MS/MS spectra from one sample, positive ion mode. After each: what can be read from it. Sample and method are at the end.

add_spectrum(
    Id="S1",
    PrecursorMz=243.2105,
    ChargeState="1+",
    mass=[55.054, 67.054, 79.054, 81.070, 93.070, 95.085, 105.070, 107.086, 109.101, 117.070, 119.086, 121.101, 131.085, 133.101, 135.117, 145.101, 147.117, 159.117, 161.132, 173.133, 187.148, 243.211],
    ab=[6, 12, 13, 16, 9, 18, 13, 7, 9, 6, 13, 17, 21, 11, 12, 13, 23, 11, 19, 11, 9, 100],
    ann=["C4H7+ (loss of C14H20)", "C5H7+ (loss of C13H20)", "C6H7+ (loss of C12H20)", "C6H9+ (loss of C12H18)", "C7H9+ (loss of C11H18)", "C7H11+ (loss of C11H16)", "C8H9+ (loss of C10H18)", "C8H11+ (loss of C10H16)", "C8H13+ (loss of C10H14)", "C9H9+ (loss of C9H18)", "C9H11+ (loss of C9H16)", "C9H13+ (loss of C9H14)", "C10H11+ (loss of C8H16)", "C10H13+ (loss of C8H14)", "C10H15+ (loss of C8H12)", "C11H13+ (loss of C7H14)", "C11H15+ (loss of C7H12)", "C12H15+ (loss of C6H12)", "C12H17+ (loss of C6H10)", "C13H17+ (loss of C5H10)", "C14H19+ (loss of C4H8)", "C18H27+ precursor"]
)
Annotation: Ion formula C18H27+; adduct and structure open. Elutes at 381 s.

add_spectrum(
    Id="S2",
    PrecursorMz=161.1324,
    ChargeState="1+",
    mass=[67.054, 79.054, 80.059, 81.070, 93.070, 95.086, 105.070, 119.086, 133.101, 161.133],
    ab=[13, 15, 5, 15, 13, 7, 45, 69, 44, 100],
    ann=["C5H7+ (loss of C7H10)", "C6H7+ (loss of C6H10)", "", "C6H9+ (loss of C6H8)", "C7H9+ (loss of C5H8)", "C7H11+ (loss of C5H6)", "C8H9+ (loss of C4H8)", "C9H11+ (loss of C3H6)", "C10H13+ (loss of C2H4)", "C12H17+ precursor"]
)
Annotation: Ion formula C12H17+; adduct and structure open. Elutes at 381 s.

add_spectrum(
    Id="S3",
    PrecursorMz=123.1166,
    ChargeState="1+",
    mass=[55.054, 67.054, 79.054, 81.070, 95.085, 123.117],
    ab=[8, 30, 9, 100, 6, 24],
    ann=["C4H7+ (loss of C5H8)", "C5H7+ (loss of C4H8)", "C6H7+ (loss of C3H8)", "C6H9+ (loss of C3H6)", "C7H11+ (loss of C2H4)", "C9H15+ precursor"]
)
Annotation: Ion formula C9H15+; adduct and structure open. Elutes at 381 s.

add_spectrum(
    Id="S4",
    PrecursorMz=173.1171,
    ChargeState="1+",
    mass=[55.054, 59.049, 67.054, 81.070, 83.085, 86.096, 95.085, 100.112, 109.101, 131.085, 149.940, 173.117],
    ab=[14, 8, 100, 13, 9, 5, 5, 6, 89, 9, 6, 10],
    ann=["C4H7+ (loss of C5H10O3)", "C3H7O+ (loss of C6H10O2)", "C5H7+ (loss of C4H10O3)", "C6H9+ (loss of C3H8O3)", "C6H11+ (loss of C3H6O3)", "", "C7H11+ (loss of C2H6O3)", "", "C8H13+ (loss of CH2O2 + H2O)", "", "", "C9H17O3+ precursor"]
)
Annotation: Ion formula C9H17O3+; adduct and structure open. Elutes at 381 s.

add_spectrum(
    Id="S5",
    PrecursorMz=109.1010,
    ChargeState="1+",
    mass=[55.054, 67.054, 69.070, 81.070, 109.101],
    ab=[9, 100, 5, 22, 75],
    ann=["C4H7+ (loss of C4H6)", "C5H7+ (loss of C3H6)", "C5H9+ (loss of C3H4)", "C6H9+ (loss of C2H4)", "C8H13+ precursor"]
)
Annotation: Ion formula C8H13+; adduct and structure open. Elutes at 381 s.

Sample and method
Species: Mus musculus
MS platform: Q Exactive
Sample: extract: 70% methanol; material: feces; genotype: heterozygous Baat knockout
Study: BAAT knockout mouse metabolome
Tags: Mouse, bile acid, BAAT
MassIVE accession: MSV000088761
